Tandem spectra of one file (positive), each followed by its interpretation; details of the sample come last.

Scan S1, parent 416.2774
119.085 14 C9H11+
143.085 10 C11H11+
156.102 30 C8H14NO2+
161.132 17 C12H17+
168.102 27 C9H14NO2+
170.118 14 C9H16NO2+
171.120 14
172.123 11
182.117 40 C10H16NO2+
183.121 57
184.123 49
185.125 20
200.091 91 C9H14NO4+
213.163 12 C16H21+
214.107 41 C10H16NO4+
214.166 12
215.110 67
216.112 82
217.115 38
225.165 13
226.168 13
326.210 15 C21H28NO2+ (loss of C4H10O2)
344.221 17 C21H30NO3+ (loss of C4H8O)
380.257 19 C25H34NO2+ (loss of 2 H2O)
387.299 14
397.282 43
398.268 100 C25H36NO3+ (loss of H2O)
399.271 12
ID: C25H38NO4+; most likely C25H37NO4 as [M+H]+. No structure assigned. tR 495 s.
Structure candidates for C25H37NO4 [M+H]+, most likely first: CC1CC(C)C2C(C=CC(C3(C)OC3C)C2C(=O)C2=C(O)C(C(C)C)N(C)C2=O)C1 0.35; none of these 0.65

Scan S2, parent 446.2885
69.070 22 C5H9+
95.085 9 C7H11+
100.112 26 C6H14N+
105.070 12 C8H9+
119.085 11 C9H11+
147.117 10 C11H15+
159.117 9 C12H15+
161.132 36 C12H17+
170.117 22 C9H16NO2+
171.118 14
182.117 18 C10H16NO2+
189.127 9 C13H17O+
196.096 12 C10H14NO3+
196.133 10 C11H18NO2+
212.092 8 C10H14NO4+
214.107 100 C10H16NO4+
215.110 29
243.174 16 C17H23O+
261.185 9 C17H25O2+
341.230 14
356.221 9 C22H30NO3+ (loss of C4H10O2)
359.240 14
374.232 12 C22H32NO4+ (loss of C4H8O)
410.268 14 C26H36NO3+ (loss of 2 H2O)
413.288 10
428.279 61 C26H38NO4+ (loss of H2O)
429.283 9
446.286 15 precursor
ID: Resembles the [M+H]+ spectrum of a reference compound (CCC(C)c1c(O)c(C(=O)C2C3C(C)CC(C)CC3C=CC2C2(C)OC2C)c(O)n1C, m/z 430.2952); the precursor differs by +O. So [M+H]+ of C26H39NO5. The scaffold is a hypothesis. tR 493 s.

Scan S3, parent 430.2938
97.065 3 C6H9O+
105.070 4 C8H9+
119.085 4 C9H11+
143.085 3 C11H11+
145.101 3 C11H13+
161.132 10 C12H17+
163.148 6 C12H19+
170.117 29 C9H16NO2+
182.117 25 C10H16NO2+
196.096 8 C10H14NO3+
196.133 6 C11H18NO2+
213.163 5 C16H21+
214.107 100 C10H16NO4+
217.194 4 C16H25+
224.164 3 C13H22NO2+
225.163 6 C17H21+
231.174 4 C16H23O+
243.174 4 C17H23O+
261.184 4 C17H25O2+
316.226 7 C20H30NO2+
340.226 11 C22H30NO2+ (loss of C4H10O2)
355.213 5
358.237 12 C22H32NO3+ (loss of C4H8O)
384.289 5 C25H38NO2+ (loss of CH2O2)
388.284 5 C24H38NO3+ (loss of C2H2O)
394.273 16 C26H36NO2+ (loss of 2 H2O)
412.283 77 C26H38NO3+ (loss of H2O)
430.294 9 precursor
ID: C26H39NO4, [M+H]+, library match (level 2). SMILES CC1OC1(C)C1C=CC2CC(C)CC(C)C2C1C(=O)c1c(O)c(C(C)CC)n(C)c1O. tR 495 s.

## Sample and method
Sample origin: Alternaria
MS platform: Q Exactive
Preparation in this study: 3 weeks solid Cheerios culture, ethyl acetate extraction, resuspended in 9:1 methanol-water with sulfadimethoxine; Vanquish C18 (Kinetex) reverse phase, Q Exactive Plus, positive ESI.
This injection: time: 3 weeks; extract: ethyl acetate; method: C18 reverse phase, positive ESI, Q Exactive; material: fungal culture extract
Title: Chemical and Genetic Fungal Diversity
